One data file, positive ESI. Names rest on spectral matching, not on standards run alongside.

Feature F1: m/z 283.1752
89.0599(100.0) <C4H9O2+ (*CCOCCO)>,133.0862(47.8) <C6H13O3+ (*CCOCCOCCO)>,177.1125(9.5) <C8H17O4+ (*CCOCCOCCOCCO)>
Assignment: Hexaethylene glycol, C12H26O7, [M+H]+, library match (level 2). SMILES O(CCOCCO)CCOCCOCCOCCO. Class: Organic oxygen compounds / Organooxygen compounds. Retention time: 2.8 min.

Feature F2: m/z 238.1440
86.0966(49.6) <C5H12N+>,107.0493(100.0) <C7H7O+>,132.1021(65.3) <C6H14NO2+>
Assignment: Likely formula C13H19NO3 ([M+H]+, ion C13H20NO3+). Likely class: Carboxylic acids and derivatives. Estimated probability 0.99. Retention time: 2.9 min.

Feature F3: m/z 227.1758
83.0858(4.3) <C6H11+>,100.1122(100.0) <C6H14N+>,209.1653(32.0) <C12H21N2O+>,
227.1758(47.8) <C12H23N2O2+ (precursor)>
Assignment: Ion formula C12H23N2O2+; adduct and structure open. Estimated probability 1.00. Retention time: 2.9 min.

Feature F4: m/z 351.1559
242.1043(6.9) <C14H14N2O2+•>,243.1133(9.9) <C14H15N2O2+>,256.1208(5.9) <C15H16N2O2+•>,
273.1236(9.1) <C15H17N2O3+>,287.1385(4.5) <C16H19N2O3+>,289.1547(13.3) <C16H21N2O3+>,
291.1341(22.5) <C15H19N2O4+>,305.1496(31.4) <C16H21N2O4+>,333.1447(16.6) <C17H21N2O5+>,
351.1559(100.0) <C17H23N2O6+ (precursor)>
Assignment: Ion formula C17H23N2O6+; adduct and structure open. Estimated probability 0.99. Retention time: 3.0 min.

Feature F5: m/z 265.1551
86.0967(4.7) <C5H12N+>,120.0810(40.1) <C8H10N+>,176.0168(4.7),
219.1501(11.7) <C13H19N2O+>,229.1347(7.5) <C14H17N2O+>,233.0943(5.5),
233.1297(5.9),247.1095(10.2),247.1444(47.0) <C14H19N2O2+>,
265.1555(100.0) <C14H21N2O3+ (precursor)>
Assignment: Likely formula C14H20N2O3 ([M+H]+, ion C14H21N2O3+). Likely class: Carboxylic acids and derivatives. Estimated probability 0.95. Retention time: 3.0 min.

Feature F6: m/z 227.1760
83.0858(3.9),100.1122(100.0) <C6H14N+>,209.1653(32.3) <C12H21N2O+>,
227.1758(51.8) <C12H23N2O2+ (precursor)>
Assignment: Ion formula C12H23N2O2+; adduct and structure open. Estimated probability 1.00. Retention time: 3.0 min.

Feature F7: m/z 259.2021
83.0858(2.9),100.1122(78.9) <C6H14N+>,111.0442(7.0) <C6H7O2+>,
115.0755(2.6),117.1387(7.1) <C6H17N2+>,209.1652(19.5) <C12H21N2O+>,
210.1491(4.9) <C12H20NO2+>,227.1757(9.1) <C12H23N2O2+>,259.2018(100.0) <C13H27N2O3+ (precursor)>
Assignment: Likely formula C13H26N2O3 ([M+H]+, ion C13H27N2O3+). Likely class: Fatty Acyls. Estimated probability 0.99. Retention time: 3.1 min.
Chance of each structure for C13H26N2O3 [M+H]+: 0.45 methyl 6-(6-aminohexylamino)-6-oxohexanoate, COC(=O)CCCCC(=O)NCCCCCCN; 0.18 7-(6-aminohexylamino)-7-oxoheptanoic acid, NCCCCCCNC(=O)CCCCCC(=O)O; 0.37 something else

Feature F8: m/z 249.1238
129.0547(4.5) <C6H9O3+>,146.0602(7.4) <C9H8NO+>,159.0920(8.5) <C10H11N2+>,
185.0710(6.4) <C11H9N2O+>,185.1079(6.2) <C12H13N2+>,188.0709(21.2) <C11H10NO2+>,
203.0822(7.4) <C11H11N2O2+>,217.0977(100.0) <C12H13N2O2+>,231.1133(36.7) <C13H15N2O2+>,
249.1240(60.3) <C13H17N2O3+ (precursor)>
Assignment: Ion formula C13H17N2O3+; adduct and structure open. Estimated probability 1.00. Retention time: 3.1 min.

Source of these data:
Source given for the study: environmental samples
MS platform: Q Exactive
Material: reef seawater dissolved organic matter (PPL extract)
Setting: coral reef, Moorea
Extract: solid-phase extraction (PPL)
Dataset: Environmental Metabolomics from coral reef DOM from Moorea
